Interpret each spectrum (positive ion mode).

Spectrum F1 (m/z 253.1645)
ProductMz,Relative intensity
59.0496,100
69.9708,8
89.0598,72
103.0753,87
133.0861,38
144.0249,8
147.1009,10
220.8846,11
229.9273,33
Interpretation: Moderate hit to 2,5,8,11,14-Pentaoxahexadecan-16-ol, COCCOCCOCCOCCOCCO; C11H24O6 as [M+H]+. The formula is firmer than the structure. (Organic oxygen compounds / Organooxygen compounds). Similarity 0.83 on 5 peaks. Eluted at 130 s.
Annotated peaks: m/z 147.1009 C7H15O3+; m/z 133.0861 C6H13O3+; m/z 103.0753 C5H11O2+; m/z 89.0598 C4H9O2+; m/z 59.0496 C3H7O+

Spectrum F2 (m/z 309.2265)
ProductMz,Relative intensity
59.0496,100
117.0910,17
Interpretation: Ion C15H33O6+, likely [M+H]+ of C15H32O6; structure open. Likely class: Organooxygen compounds. Eluted at 204 s.
Annotated peaks: m/z 117.0910 C6H13O2+; m/z 59.0496 C3H7O+
Chance of each structure for C15H32O6 [M+H]+: 0.28 PPG (5), CC(O)COC(C)COC(C)COC(C)COC(C)CO; 0.08 CC(O)COCC(C)OC(C)COCC(C)OC(C)CO; 0.04 CC(O)COC(C)COCC(C)OCC(C)OCC(C)O; 0.03 OCCCOCCCOCCCOCCCOCCCO; 0.57 something else

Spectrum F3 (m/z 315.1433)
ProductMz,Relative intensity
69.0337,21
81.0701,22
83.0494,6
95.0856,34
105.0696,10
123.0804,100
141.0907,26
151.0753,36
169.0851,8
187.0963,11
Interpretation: Level 4: C15H22O7 | [M+H]+. Eluted at 180 s.
Annotated peaks: m/z 187.0963 C9H15O4+; m/z 169.0851 C9H13O3+; m/z 151.0753 C9H11O2+; m/z 141.0907 C8H13O2+; m/z 123.0804 C8H11O+; m/z 105.0696 C8H9+; m/z 95.0856 C7H11+; m/z 83.0494 C5H7O+; m/z 81.0701 C6H9+; m/z 69.0337 C4H5O+

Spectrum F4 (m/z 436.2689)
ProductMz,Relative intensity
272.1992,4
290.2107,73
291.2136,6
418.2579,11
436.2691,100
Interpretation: Ion C24H38NO6+, likely [M+H]+ of C24H37NO6; structure open. Eluted at 242 s.
Annotated peaks: m/z 436.2691 precursor; m/z 418.2579 C24H36NO5+; m/z 290.2107 C18H28NO2+

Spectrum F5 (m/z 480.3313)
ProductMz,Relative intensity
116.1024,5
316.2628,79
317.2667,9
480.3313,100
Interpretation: Ion formula C27H46NO6+; adduct and structure open. Likely class: Steroids and steroid derivatives. Eluted at 284 s.
Annotated peaks: m/z 480.3313 precursor; m/z 316.2628 C21H34NO+

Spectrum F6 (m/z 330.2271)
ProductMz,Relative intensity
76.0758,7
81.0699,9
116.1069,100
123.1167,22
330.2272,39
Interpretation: Ion C17H32NO5+, likely [M+H]+ of C17H31NO5; structure open. Likely class: Fatty Acyls. Eluted at 154 s.
Annotated peaks: m/z 330.2272 precursor; m/z 123.1167 C9H15+; m/z 116.1069 C6H14NO+; m/z 81.0699 C6H9+; m/z 76.0758 C3H10NO+
Chance of each structure for C17H31NO5 [M+H]+: 0.09 COCCN1C(C)(C)CC(OC(=O)CCCC(=O)O)CC1(C)C (in silico); 0.06 COCCN1C(C)(C)CC(OC(=O)CCC(=O)OC)CC1(C)C (in silico); 0.85 something else

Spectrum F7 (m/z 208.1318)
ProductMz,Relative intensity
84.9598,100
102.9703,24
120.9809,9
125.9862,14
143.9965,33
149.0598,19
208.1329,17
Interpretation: Unknown. Eluted at 196 s.

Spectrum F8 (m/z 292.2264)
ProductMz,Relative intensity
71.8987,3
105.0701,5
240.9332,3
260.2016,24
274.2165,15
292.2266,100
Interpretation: Ion C18H30NO2+, likely [M+H]+ of C18H29NO2; structure open. Eluted at 270 s.
Annotated peaks: m/z 292.2266 precursor; m/z 274.2165 C18H28NO+; m/z 260.2016 C17H26NO+; m/z 105.0701 C8H9+
Chance of each structure for C18H29NO2 [M+H]+: 0.28 COCCCC1(CO)CCCN(CCc2ccccc2)C1; 0.72 something else

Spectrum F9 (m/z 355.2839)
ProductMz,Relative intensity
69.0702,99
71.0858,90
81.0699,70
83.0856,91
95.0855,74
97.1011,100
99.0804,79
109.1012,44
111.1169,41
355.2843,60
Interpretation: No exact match. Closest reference: MG 16:1 ([M+H-H2O]+ 311.2581), shifted by +44.0262 (+C2H4O). 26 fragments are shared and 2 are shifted. That gives C21H39O4+. Treat the relationship as a lead only. Eluted at 397 s.
Annotated peaks: m/z 355.2843 precursor; m/z 111.1169 C8H15+; m/z 109.1012 C8H13+; m/z 99.0804 C6H11O+; m/z 97.1011 C7H13+; m/z 95.0855 C7H11+; m/z 83.0856 C6H11+; m/z 81.0699 C6H9+; m/z 71.0858 C5H11+; m/z 69.0702 C5H9+

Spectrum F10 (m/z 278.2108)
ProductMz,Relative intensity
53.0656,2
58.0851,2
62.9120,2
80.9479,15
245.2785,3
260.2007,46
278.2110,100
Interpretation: Ion formula C17H28NO2+; adduct and structure open. Eluted at 227 s.
Annotated peaks: m/z 278.2110 precursor; m/z 260.2007 C17H26NO+
Chance of each structure for C17H27NO2 [M+H]+: 0.12 CC1CC2CC(=O)C3CCCN4CCCCC23C4(O)C1; 0.06 CC1CC(O)C23CC4CN(C)CCC4C2C(=O)CC3C1; 0.04 CC1CC(=O)C23CCCN4CCCC2(C4)C(O)CC3C1; 0.78 something else

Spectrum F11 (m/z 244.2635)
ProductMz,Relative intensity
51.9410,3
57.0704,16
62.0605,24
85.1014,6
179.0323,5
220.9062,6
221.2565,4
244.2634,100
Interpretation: Ion C15H34NO+, likely [M+H]+ of C15H33NO; structure open. Eluted at 317 s.
Annotated peaks: m/z 244.2634 precursor; m/z 85.1014 C6H13+; m/z 62.0605 C2H8NO+; m/z 57.0704 C4H9+
Chance of each structure for C15H33NO [M+H]+: 0.15 2-(tridecan-2-ylamino)ethanol, CCCCCCCCCCCC(C)NCCO; 0.85 something else

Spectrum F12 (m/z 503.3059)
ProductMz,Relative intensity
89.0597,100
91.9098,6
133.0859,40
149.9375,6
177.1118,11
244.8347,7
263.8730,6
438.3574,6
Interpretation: C22H46O12, seen as [M+H]+; assigned to undecaethylene glycol, OCCOCCOCCOCCOCCOCCOCCOCCOCCOCCOCCO. Likely class: Organooxygen compounds. Eluted at 172 s.
Annotated peaks: m/z 177.1118 C8H17O4+; m/z 133.0859 C6H13O3+; m/z 89.0597 C4H9O2+
Chance of each structure for C22H46O12 [M+H]+: 0.92 undecaethylene glycol, OCCOCCOCCOCCOCCOCCOCCOCCOCCOCCOCCO; 0.08 something else

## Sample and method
Instrument: Q Exactive
Run type: blank
Method: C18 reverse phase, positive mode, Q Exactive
Project: ONR Primary - Rat - plasma
Tags: GNPS, ONR, sleep, metabolomics
Accession: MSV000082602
